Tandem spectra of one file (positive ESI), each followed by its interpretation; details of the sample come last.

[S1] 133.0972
msms = [(58.0653, 34), (62.0602, 55, "C2H8NO+ (loss of C3H5NO)"), (69.0699, 13), (70.0652, 519, "C4H8N+ (loss of CH5NO2)"), (71.0685, 14), (72.0444, 999, "C3H6NO+ (loss of C2H7NO)"), (73.0284, 18), (73.0477, 24), (74.0236, 434, "C2H4NO2+ (loss of C3H9N)"), (86.0964, 299), (87.0553, 84, "C3H7N2O+ (loss of C2H6O)"), (87.0996, 49), (88.0215, 36), (88.0392, 262, "C3H6NO2+ (loss of C2H7N)"), (88.0757, 19), (90.0549, 20), (91.0541, 17), (99.0189, 49), (102.0913, 101), (105.0698, 55), (115.0866, 45, "C5H11N2O+ (loss of H2O)"), (116.0342, 60), (116.0705, 301, "C5H10NO2+ (loss of NH3)"), (117.0738, 10), (119.0189, 13), (119.0296, 12), (127.0727, 19), (133.0962, 74, "C5H13N2O2+ precursor")]
Call: Ion C5H13N2O2+, likely [M+H]+ of C5H12N2O2; structure open. It comes off at 0.2 min.
Ranked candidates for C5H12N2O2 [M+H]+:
- 2,4-diaminopentanoic acid, CC(N)CC(N)C(=O)O: 7%
- 2-aminoethyl (2S)-2-aminopropanoate, CC(N)C(=O)OCCN: 5%
- something else: 88%

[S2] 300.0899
msms = [(57.0338, 35, "C3H5O+"), (57.0702, 24, "C4H9+"), (69.0335, 60, "C4H5O+"), (69.0699, 19, "C5H9+"), (81.0699, 23, "C6H9+"), (83.0855, 21, "C6H11+"), (86.0600, 181, "C4H8NO+"), (95.0491, 35, "C6H7O+"), (95.0856, 23, "C7H11+"), (97.1012, 19, "C7H13+"), (98.0602, 34, "C5H8NO+"), (109.1013, 15, "C8H13+ (loss of C5H5NO5S)"), (126.0373, 16, "C6H8NS+ (loss of C7H10O5)"), (129.0546, 85, "C6H9O3+ (loss of C7H9NO2S)"), (168.1017, 75, "C9H14NO2+ (loss of C4H4O3S)"), (172.0426, 23, "C7H10NO2S+ (loss of C6H8O3)"), (185.1286, 32), (198.0220, 36, "C8H8NO3S+ (loss of C5H10O2)"), (200.0375, 86, "C8H10NO3S+ (loss of C5H8O2)"), (210.0220, 28, "C9H8NO3S+ (loss of C4H10O2)"), (212.0381, 16, "C9H10NO3S+ (loss of C4H8O2)"), (222.0587, 27, "C11H12NO2S+ (loss of C2H6O3)"), (237.0724, 22), (240.0682, 19, "C11H14NO3S+ (loss of C2H4O2)"), (250.0531, 50, "C12H12NO3S+ (loss of CH6O2)"), (259.0594, 32), (268.0636, 110, "C12H14NO4S+ (loss of CH4O)"), (300.0899, 999, "C13H18NO5S+ precursor")]
Call: Level 4: C13H17NO5S | [M+H]+. It comes off at 0.4 min.

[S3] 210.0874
msms = [(53.0389, 15, "C4H5+ (loss of C5H7N3O3)"), (55.0545, 11), (81.0335, 45, "C5H5O+ (loss of C4H7N3O2)"), (81.0698, 11), (83.0491, 17, "C5H7O+ (loss of C4H5N3O2)"), (95.0490, 14, "C6H7O+ (loss of C3H5N3O2)"), (107.0854, 10), (109.0284, 252, "C6H5O2+ (loss of C3H7N3O)"), (111.0552, 25, "C5H7N2O+ (loss of C4H5NO2)"), (123.0441, 12), (137.0233, 147, "C7H5O3+ (loss of C2H7N3)"), (137.0599, 20, "C8H9O2+ (loss of CH3N3O)"), (146.9738, 54), (151.0392, 17, "C8H7O3+ (loss of CH5N3)"), (151.1116, 18), (154.0496, 19, "C7H8NO3+ (loss of C2H4N2)"), (164.0701, 28), (164.9844, 23), (165.0544, 13), (165.1025, 16), (168.0650, 37, "C8H10NO3+ (loss of CH2N2)"), (169.9898, 65), (178.0473, 11), (182.0810, 25), (192.0771, 312, "C9H10N3O2+ (loss of H2O)"), (193.0807, 18), (193.1216, 13), (210.0875, 999, "C9H12N3O3+ precursor")]
Call: Composition C9H12N3O3+; not identified further. It comes off at 0.6 min.

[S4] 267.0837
msms = [(57.0701, 6), (67.0543, 6), (69.0700, 11, "C5H9+ (loss of C6H7NaO6)"), (71.0492, 6), (71.0855, 6), (79.0542, 6), (81.0697, 11, "C6H9+ (loss of C5H7NaO6)"), (95.0491, 9), (95.0854, 12, "C7H11+ (loss of C4H5NaO6)"), (97.0648, 9), (115.0753, 7), (119.0489, 8), (136.0618, 18), (137.0598, 6), (139.0366, 91, "C5H8NaO3+ (loss of C6H8O3)"), (151.0365, 18, "C6H8NaO3+ (loss of C5H8O3)"), (175.0699, 11), (179.0700, 6), (193.0471, 7), (193.0839, 7), (205.0807, 144), (217.0467, 22), (221.0783, 24, "C10H14NaO4+ (loss of CH2O2)"), (235.0574, 45, "C10H12NaO5+ (loss of CH4O)"), (237.1070, 29), (249.0732, 233, "C11H14NaO5+ (loss of H2O)"), (250.0758, 13), (267.0838, 999, "C11H16NaO6+ precursor")]
Call: Ion C11H16NaO6+, likely [M+Na]+ of C11H16O6; structure open. It comes off at 1.2 min.

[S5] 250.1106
msms = [(55.0545, 115, "C4H7+ (loss of C6H13NO4S)"), (67.0544, 107, "C5H7+ (loss of C5H13NO4S)"), (81.0699, 131, "C6H9+ (loss of C4H11NO4S)"), (86.0600, 577), (91.0543, 103, "C7H7+ (loss of C3H13NO4S)"), (95.0855, 145, "C7H11+ (loss of C3H9NO4S)"), (111.0263, 108, "C6H7S+ (loss of C4H13NO4)"), (116.1069, 199), (119.0488, 117, "C8H7O+ (loss of C2H13NO3S)"), (123.1168, 145, "C9H15+ (loss of CH5NO4S)"), (125.0418, 116, "C7H9S+ (loss of C3H11NO4)"), (159.0208, 156), (171.0473, 999, "C8H11O2S+ (loss of C2H9NO2)"), (177.0913, 169), (190.9161, 171), (190.9524, 348), (191.0701, 274), (197.0635, 175, "C10H13O2S+ (loss of 2 H2O + NH3)"), (200.1465, 234), (202.1069, 112, "C9H16NO4+ (loss of CH4S)"), (204.9685, 114), (205.0855, 247), (208.0935, 178), (215.0735, 943, "C10H15O3S+ (loss of H2O + NH3)"), (221.0801, 167), (232.9633, 217), (233.0795, 112), (250.1087, 170, "C10H20NO4S+ precursor")]
Call: Composition C10H20NO4S+; not identified further. It comes off at 1.3 min.

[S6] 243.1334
msms = [(57.0701, 32), (62.0602, 67, "C2H8NO+ (loss of C9H11NO3)"), (67.0543, 33), (69.0700, 69, "C5H9+ (loss of C6H10N2O4)"), (79.0542, 32), (81.0334, 35), (81.0700, 75, "C6H9+ (loss of C5H10N2O4)"), (84.0444, 375, "C4H6NO+ (loss of C7H13NO3)"), (86.0964, 999, "C5H12N+ (loss of C6H7NO4)"), (95.0491, 33), (95.0855, 61, "C7H11+ (loss of C4H8N2O4)"), (102.0913, 404, "C5H12NO+ (loss of C6H7NO3)"), (119.0858, 40), (123.0440, 33), (123.1167, 153, "C9H15+ (loss of C2H4N2O4)"), (129.0657, 242, "C5H9N2O2+ (loss of C6H10O2)"), (141.0655, 93, "C6H9N2O2+ (loss of C5H10O2)"), (151.0728, 113), (163.0729, 49), (169.1336, 31), (179.0689, 43), (181.0835, 56), (183.0650, 33), (197.0459, 41), (197.1285, 952, "C10H17N2O2+ (loss of CH2O2)"), (198.1319, 51), (225.1235, 511, "C11H17N2O3+ (loss of H2O)"), (226.1270, 31)]
Call: Ion C11H19N2O4+, likely [M+H]+ of C11H18N2O4; structure open. It comes off at 1.7 min.
Ranked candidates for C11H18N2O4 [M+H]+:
- 3-(5-butan-2-yl-3,6-dioxopiperazin-2-yl)propanoic acid, CCC(C)C1NC(=O)C(CCC(=O)O)NC1=O: 7%
- PyroglutamylIsoleucine, CCC(C)C(NC(=O)C1CCC(=O)N1)C(=O)O: 6%
- Pyroglutamylleucine, CC(C)CC(NC(=O)C1CCC(=O)N1)C(=O)O: 5%
- something else: 82%

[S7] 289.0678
msms = [(79.0541, 16), (81.0700, 16), (95.0492, 21), (107.0491, 28, "C7H7O+ (loss of C6H7NaO5)"), (113.0596, 21), (114.0631, 13), (121.0266, 15), (121.0646, 13), (123.0437, 13), (133.0648, 16), (135.0439, 20), (137.0596, 14), (139.0726, 40), (149.0209, 44, "C6H6NaO3+ (loss of C7H8O3)"), (151.0730, 42), (153.0365, 13), (163.0726, 72), (165.0887, 17), (179.0700, 28, "C10H11O3+ (loss of C3H3NaO3)"), (181.0838, 14), (191.0315, 564, "C8H8NaO4+ (loss of C5H6O2)"), (192.0391, 358, "C8H9NaO4+•"), (193.0430, 16), (195.0988, 35), (225.1098, 16), (267.0176, 15), (271.0607, 28), (289.0683, 999, "C13H14NaO6+ precursor")]
Call: Ion C13H14NaO6+, likely [M+Na]+ of C13H14O6; structure open. It comes off at 2.5 min.

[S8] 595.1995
msms = [(217.0470, 65, "C10H10NaO4+"), (221.0772, 11), (233.0965, 19), (249.0731, 244, "C11H14NaO5+"), (277.0679, 41, "C12H14NaO6+"), (309.0943, 999, "C13H18NaO7+"), (310.0974, 59), (431.1875, 31), (432.1906, 75), (433.1929, 21)]
Call: Composition C26H36NaO14+; not identified further. It comes off at 2.8 min.

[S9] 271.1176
msms = [(85.0647, 35), (109.0647, 25), (125.0233, 401, "C6H5O3+ (loss of C7H14O3)"), (125.0596, 122, "C7H9O2+ (loss of C6H10O4)"), (127.0753, 58, "C7H11O2+ (loss of C6H8O4)"), (131.0854, 20), (137.0596, 22), (147.0805, 36), (151.0753, 24), (153.0545, 57, "C8H9O3+ (loss of C5H10O3)"), (163.1118, 21), (165.0886, 65), (175.0750, 28), (177.0909, 21), (179.1066, 38), (191.1066, 999, "C12H15O2+ (loss of CH4O4)"), (192.1101, 67), (193.0860, 68, "C11H13O3+ (loss of C2H6O3)"), (207.1015, 566, "C12H15O3+ (loss of CH2O2 + H2O)"), (208.1050, 36), (209.1171, 309, "C12H17O3+ (loss of CH2O3)"), (210.1207, 19), (211.0964, 39), (212.0704, 30), (235.0965, 116, "C13H15O4+ (loss of 2 H2O)"), (253.1070, 364, "C13H17O5+ (loss of H2O)"), (254.1103, 25), (271.1200, 74, "C13H19O6+ precursor")]
Call: Composition C13H19O6+; not identified further. It comes off at 3.1 min.

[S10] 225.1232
msms = [(79.0542, 211, "C6H7+ (loss of C5H10N2O3)"), (80.0495, 165, "C5H6N+ (loss of C6H11NO3)"), (81.0699, 82, "C6H9+ (loss of C5H8N2O3)"), (83.0491, 77, "C5H7O+ (loss of C6H10N2O2)"), (93.0699, 158, "C7H9+ (loss of C4H8N2O3)"), (105.0699, 104, "C8H9+ (loss of C3H8N2O3)"), (107.0855, 112, "C8H11+ (loss of C3H6N2O3)"), (111.0440, 112, "C6H7O2+ (loss of C5H10N2O)"), (119.0855, 174, "C9H11+ (loss of C2H6N2O3)"), (121.0648, 506, "C8H9O+ (loss of C3H8N2O2)"), (123.0440, 249, "C7H7O2+ (loss of C4H10N2O)"), (123.0804, 167, "C8H11O+ (loss of C3H6N2O2)"), (136.1121, 439, "C9H14N+ (loss of C2H3NO3)"), (137.0961, 176, "C9H13O+ (loss of C2H4N2O2)"), (139.0753, 144, "C8H11O2+ (loss of C3H6N2O)"), (141.0910, 130, "C8H13O2+ (loss of C3H4N2O)"), (147.0805, 182, "C10H11O+ (loss of CH6N2O2)"), (149.0961, 175, "C10H13O+ (loss of CH4N2O2)"), (151.0754, 80, "C9H11O2+ (loss of C2H6N2O)"), (163.0726, 169), (165.0908, 337, "C10H13O2+ (loss of CH4N2O)"), (182.1176, 808, "C10H16NO2+ (loss of HNCO)"), (183.1016, 999, "C10H15O3+ (loss of CH2N2)"), (184.0974, 165, "C9H14NO3+ (loss of C2H3N)"), (184.1055, 121), (189.1273, 159), (207.1376, 270), (225.1253, 477, "C11H17N2O3+ precursor")]
Call: Ion C11H17N2O3+, likely [M+H]+ of C11H16N2O3; structure open. It comes off at 3.4 min.
Ranked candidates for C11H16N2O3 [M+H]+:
- Butalbital, C=CCC1(CC(C)C)C(=O)NC(=O)NC1=O: 17%
- Talbutal, C=CCC1(C(C)CC)C(=O)NC(=O)NC1=O: 4%
- something else: 79%

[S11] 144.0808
msms = [(55.0546, 13, "C4H7+ (loss of C6H3N)"), (60.0448, 6), (69.0700, 6), (70.0653, 9), (71.0491, 9), (72.0808, 6), (83.0855, 10), (85.0285, 5), (88.0756, 5), (91.0542, 26, "C7H7+ (loss of C3H3N)"), (97.1012, 16), (98.0600, 29), (98.0965, 6), (98.1045, 6), (99.0441, 33), (100.1121, 12), (101.1154, 7), (103.0543, 6), (115.0542, 108, "C9H7+ (loss of CH3N)"), (117.0699, 298, "C9H9+ (loss of HCN)"), (121.9662, 50), (122.0192, 98), (125.0234, 6), (127.0389, 10), (144.0808, 999, "C10H10N+ precursor")]
Call: Composition C10H10N+; not identified further. It comes off at 3.5 min.

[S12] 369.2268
msms = [(57.0338, 116, "C3H5O+"), (81.0699, 133, "C6H9+"), (93.0699, 145, "C7H9+"), (95.0855, 160, "C7H11+"), (107.0855, 236, "C8H11+"), (113.0961, 185, "C7H13O+"), (119.0856, 173, "C9H11+"), (129.0910, 122, "C7H13O2+"), (133.1012, 175, "C10H13+"), (135.1168, 292, "C10H15+"), (145.1010, 165, "C11H13+"), (147.1167, 211, "C11H15+"), (159.1168, 157, "C12H15+"), (171.1167, 119, "C13H15+ (loss of C7H18O6)"), (173.1325, 222, "C13H17+ (loss of C7H16O6)"), (189.1637, 264, "C14H21+ (loss of C6H12O6)"), (191.1428, 144, "C13H19O+ (loss of C7H14O5)"), (197.1322, 116, "C15H17+ (loss of C5H16O6)"), (209.1291, 194), (269.1898, 178, "C19H25O+ (loss of CH8O5)"), (275.1615, 155), (287.2001, 165, "C19H27O2+ (loss of CH6O4)"), (297.1848, 404, "C20H25O2+ (loss of H8O4)"), (315.1949, 538, "C20H27O3+ (loss of 3 H2O)"), (333.2058, 999, "C20H29O4+ (loss of 2 H2O)"), (334.2086, 142), (351.2167, 557, "C20H31O5+ (loss of H2O)"), (369.2276, 231, "C20H33O6+ precursor")]
Call: Composition C20H33O6+; not identified further. It comes off at 3.6 min.

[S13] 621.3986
msms = [(73.0284, 667, "C3H5O2+"), (95.0854, 198, "C7H11+"), (107.0856, 142, "C8H11+"), (109.1012, 148, "C8H13+"), (115.0387, 161, "C5H7O3+"), (119.0855, 242, "C9H11+"), (121.1012, 137, "C9H13+"), (133.1012, 148, "C10H13+"), (135.1169, 194, "C10H15+"), (159.1167, 166, "C12H15+"), (161.1322, 153, "C12H17+"), (173.1328, 131, "C13H17+"), (185.1327, 133, "C14H17+"), (187.1485, 156, "C14H19+"), (189.1636, 871, "C14H21+"), (191.1793, 343, "C14H23+"), (203.1432, 109, "C14H19O+"), (207.1742, 142, "C14H23O+"), (231.1380, 214, "C15H19O2+"), (327.0846, 107), (417.3156, 137), (435.3249, 236), (453.3350, 126, "C30H45O3+ (loss of C5H12O6)"), (567.3674, 195, "C35H51O6+ (loss of 3 H2O)"), (585.3779, 573, "C35H53O7+ (loss of 2 H2O)"), (586.3812, 112), (603.3891, 999, "C35H55O8+ (loss of H2O)"), (604.3912, 205)]
Call: Composition C35H57O9+; not identified further. It comes off at 4.1 min.

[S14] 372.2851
msms = [(57.0701, 40, "C4H9+"), (71.0855, 42, "C5H11+"), (72.0808, 277, "C4H10N+"), (81.0700, 85, "C6H9+"), (86.0964, 999, "C5H12N+"), (93.0700, 44, "C7H9+"), (95.0855, 73, "C7H11+"), (101.0598, 91, "C5H9O2+"), (105.0699, 40), (107.0856, 68, "C8H11+"), (109.1012, 53, "C8H13+"), (111.0441, 79, "C6H7O2+"), (119.0855, 42, "C9H11+"), (120.0811, 42, "C8H10N+"), (121.1011, 67, "C9H13+"), (129.0546, 125, "C6H9O3+"), (133.1012, 50, "C10H13+"), (135.1167, 43, "C10H15+"), (136.1120, 80, "C9H14N+"), (146.1175, 65, "C7H16NO2+"), (147.0653, 166, "C6H11O4+"), (147.1168, 39), (160.1332, 340, "C8H18NO2+"), (185.1649, 454, "C10H21N2O+ (loss of C9H17NO3)"), (199.1805, 78, "C11H23N2O+ (loss of C8H15NO3)"), (213.1598, 231, "C11H21N2O2+ (loss of C8H17NO2)"), (241.1180, 38), (259.2018, 55, "C13H27N2O3+ (loss of C6H11NO)")]
Call: Ion C19H38N3O4+, likely [M+H]+ of C19H37N3O4; structure open. Class: Polypeptides. It comes off at 4.1 min.

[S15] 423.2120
msms = [(59.0494, 88, "C3H7O+"), (67.0544, 62, "C5H7+"), (81.0699, 214, "C6H9+"), (86.0964, 122, "C5H12N+"), (93.0699, 999, "C7H9+"), (95.0854, 110, "C7H11+"), (97.0284, 165, "C5H5O2+"), (107.0854, 65, "C8H11+"), (109.1011, 54, "C8H13+"), (119.0855, 51, "C9H11+"), (121.1011, 133, "C9H13+"), (123.0804, 155, "C8H11O+"), (123.1168, 400, "C9H15+"), (124.0393, 286, "C6H6NO2+"), (135.0440, 143, "C8H7O2+"), (141.0658, 558, "C6H9N2O2+"), (149.0961, 55, "C10H13O+"), (151.1117, 230, "C10H15O+"), (183.0766, 65, "C8H11N2O3+"), (212.1284, 67, "C11H18NO3+"), (220.0604, 260, "C11H10NO4+"), (230.1389, 78, "C11H20NO4+ (loss of C10H11NO3)"), (237.0870, 323, "C11H13N2O4+ (loss of C10H18O3)"), (273.1080, 222, "C11H17N2O6+ (loss of C10H14O)"), (283.1525, 114), (405.1965, 78), (406.1852, 394, "C21H28NO7+ (loss of NH3)"), (407.1888, 65)]
Call: Composition C21H31N2O7+; not identified further. It comes off at 4.2 min.

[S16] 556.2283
msms = [(70.0652, 513, "C4H8N+"), (116.0706, 923, "C5H10NO2+"), (120.0808, 397, "C8H10N+"), (137.0597, 213, "C8H9O2+"), (203.1065, 212, "C13H15O2+"), (224.0916, 301, "C11H14NO4+"), (248.0910, 192, "C13H14NO4+"), (266.1023, 999, "C13H16NO5+"), (276.0866, 236, "C14H14NO5+"), (309.1237, 267, "C18H17N2O3+"), (311.1031, 244, "C17H15N2O4+"), (335.1392, 202, "C20H19N2O3+"), (349.1543, 368, "C21H21N2O3+"), (353.1492, 921, "C20H21N2O4+"), (371.1598, 358, "C20H23N2O5+ (loss of C8H11NO4)"), (377.1497, 184, "C22H21N2O4+ (loss of C6H13NO5)"), (381.1449, 312, "C21H21N2O5+ (loss of C7H13NO4)"), (385.1756, 194, "C21H25N2O5+ (loss of C7H9NO4)"), (395.1596, 642, "C22H23N2O5+ (loss of C6H11NO4)"), (399.1547, 200, "C21H23N2O6+ (loss of C7H11NO3)"), (413.1703, 530, "C22H25N2O6+ (loss of C6H9NO3)"), (423.1546, 231, "C23H23N2O6+ (loss of C5H11NO3)"), (492.2122, 419, "C27H30N3O6+ (loss of CH2O2 + H2O)"), (496.2077, 839, "C26H30N3O7+ (loss of C2H4O2)"), (514.2191, 337, "C26H32N3O8+ (loss of C2H2O)"), (516.1307, 201), (538.2180, 455, "C28H32N3O8+ (loss of H2O)"), (556.2260, 633, "C28H34N3O9+ precursor")]
Call: Ion C28H34N3O9+, likely [M+H]+ of C28H33N3O9; structure open. It comes off at 4.3 min.

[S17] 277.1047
msms = [(67.0543, 24, "C5H7+"), (69.0699, 19, "C5H9+"), (79.0542, 18, "C6H7+ (loss of C7H11NaO5)"), (81.0699, 45, "C6H9+ (loss of C7H9NaO5)"), (93.0699, 46, "C7H9+ (loss of C6H9NaO5)"), (95.0855, 35, "C7H11+ (loss of C6H7NaO5)"), (105.0700, 20, "C8H9+ (loss of C5H9NaO5)"), (107.0856, 30, "C8H11+ (loss of C5H7NaO5)"), (109.1012, 23, "C8H13+ (loss of C5H5NaO5)"), (119.0855, 19, "C9H11+ (loss of C4H7NaO5)"), (121.1011, 32, "C9H13+ (loss of C4H5NaO5)"), (133.1012, 25, "C10H13+ (loss of C3H5NaO5)"), (135.1169, 29, "C10H15+ (loss of C3H3NaO5)"), (147.1169, 22, "C11H15+ (loss of C2H3NaO5)"), (149.1326, 23, "C11H17+ (loss of C2HNaO5)"), (161.1326, 17), (173.0959, 19, "C12H13O+ (loss of CH5NaO4)"), (203.0704, 36, "C12H11O3+ (loss of CH7NaO2)"), (212.9717, 29), (217.0844, 219, "C11H14NaO3+ (loss of C2H4O2)"), (218.0875, 18), (226.9513, 49), (231.0651, 86), (233.0809, 21), (235.9878, 58), (236.1281, 20), (259.0602, 95), (277.1047, 999, "C13H18NaO5+ precursor")]
Call: Composition C13H18NaO5+; not identified further. Another ion of the same compound would help confirm this. It comes off at 4.3 min.

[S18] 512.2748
msms = [(72.0808, 11), (107.0490, 36), (121.0646, 27), (135.0803, 198, "C9H11O+"), (136.0755, 75, "C8H10NO+"), (147.0438, 17), (164.1069, 999, "C10H14NO+"), (165.1103, 48), (174.0910, 11), (178.0862, 27), (192.1017, 674, "C11H14NO2+"), (193.1054, 37), (204.1380, 20), (220.0967, 216, "C12H14NO3+"), (221.0999, 12), (250.1066, 16), (268.1323, 14), (281.1493, 454, "C14H21N2O4+"), (282.1523, 32), (327.1701, 16), (336.1952, 14), (355.1652, 19), (395.2322, 121, "C24H31N2O3+ (loss of C4H7NO3)"), (396.2357, 14), (423.2273, 103, "C25H31N2O4+ (loss of C3H7NO2)"), (424.2301, 14), (512.2686, 14)]
Call: Ion C28H38N3O6+, likely [M+H]+ of C28H37N3O6; structure open. Class: Carboxylic acids and derivatives. It comes off at 4.7 min.

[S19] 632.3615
msms = [(100.1140, 6), (301.1884, 16, "C16H26N2NaO2+"), (326.1680, 8), (347.1942, 10, "C17H28N2NaO4+"), (360.2252, 7), (390.2354, 14), (456.2835, 8, "C24H39N3NaO4+ (loss of C6H12N2O4)"), (487.2519, 6, "C23H36N4NaO6+ (loss of C7H15NO2)"), (515.3184, 10, "C26H44N4NaO5+ (loss of C4H7NO3)"), (534.2880, 6, "C24H41N5NaO7+ (loss of C6H10O)"), (544.3484, 7), (545.3356, 6), (586.3572, 8, "C29H49N5NaO6+ (loss of CH2O2)"), (588.3724, 6, "C29H51N5NaO6+ (loss of CO2)"), (602.3516, 68, "C29H49N5NaO7+ (loss of CH2O)"), (603.3543, 9), (604.3662, 29, "C29H51N5NaO7+ (loss of CO)"), (605.3743, 5), (614.3512, 72, "C30H49N5NaO7+ (loss of H2O)"), (615.3535, 13), (632.3610, 999, "C30H51N5NaO8+ precursor")]
Call: Ion C30H51N5NaO8+, likely [M+Na]+ of C30H51N5O8; structure open. Class: Peptidomimetics. It comes off at 5.3 min.

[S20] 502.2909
msms = [(61.0286, 26), (67.0543, 36), (69.0700, 50), (81.0699, 55, "C6H9+"), (83.0855, 43, "C6H11+"), (85.0283, 36), (91.0389, 34), (95.0855, 59, "C7H11+"), (97.0285, 24), (97.1012, 34, "C7H13+"), (107.0856, 25, "C8H11+"), (109.1012, 39, "C8H13+"), (120.9661, 178), (121.1011, 37, "C9H13+"), (135.1169, 34, "C10H15+"), (145.9977, 36, "C2H6NNaO3P+"), (164.0082, 77, "C2H8NNaO4P+"), (176.9923, 50, "C3H7NaO5P+"), (195.0029, 306, "C3H9NaO6P+"), (265.2520, 24), (339.2888, 335, "C21H39O3+ (loss of C2H7NNaO4P)"), (340.2919, 50), (379.2810, 38, "C21H40NaO4+ (loss of C2H6NO3P)"), (441.2372, 246, "C21H39NaO6P+ (loss of C2H7NO)"), (442.2383, 31), (459.2478, 999, "C21H41NaO7P+ (loss of C2H5N)"), (460.2513, 136), (502.2891, 374, "C23H46NNaO7P+ precursor")]
Call: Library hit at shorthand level: LPE 18:1 | C23H46NO7P | [M+Na]+. Compound class: lysophosphatidylethanolamine. It comes off at 6.6 min.

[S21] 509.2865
msms = [(57.0701, 16), (67.0543, 22), (69.0699, 25), (71.0855, 13), (81.0698, 26), (83.0855, 15), (93.0700, 14), (95.0854, 28), (107.0855, 21), (109.1012, 16), (135.1168, 10), (149.1325, 11), (156.1381, 41), (337.2732, 11), (375.3047, 23), (377.3179, 14), (449.2656, 999, "C27H38NaO4+ (loss of C2H4O2)"), (450.2686, 176), (467.3133, 32), (468.3188, 15), (490.2915, 46), (491.2953, 10), (509.2848, 102, "C29H42NaO6+ precursor")]
Call: Ion C29H42NaO6+, likely [M+Na]+ of C29H42O6; structure open. It comes off at 7.3 min.

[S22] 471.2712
msms = [(67.0544, 23), (69.0699, 26), (81.0699, 62, "C6H9+"), (83.0855, 19), (93.0699, 11), (95.0855, 48, "C7H11+"), (97.0648, 13), (97.1012, 19), (107.0491, 23), (109.1012, 32), (121.1011, 22), (123.1168, 44, "C9H15+"), (135.1169, 25), (137.1326, 19), (149.1326, 12), (153.0545, 132, "C8H9O3+"), (175.0365, 76, "C8H8NaO3+"), (219.2105, 13), (259.2032, 11), (411.2500, 999, "C24H36NaO4+ (loss of C2H4O2)"), (412.2532, 174), (429.2987, 26), (430.3030, 17)]
Call: Ion C26H40NaO6+, likely [M+Na]+ of C26H40O6; structure open. It comes off at 7.8 min.

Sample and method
Source: Alternaria
Mass spectrometer: Q Exactive
Sample metadata: extract: ethyl acetate; method: C18 reverse phase, positive ESI, Q Exactive; material: fungal culture extract; time: 3 weeks
Study: Chemical and Genetic Fungal Diversity
Repository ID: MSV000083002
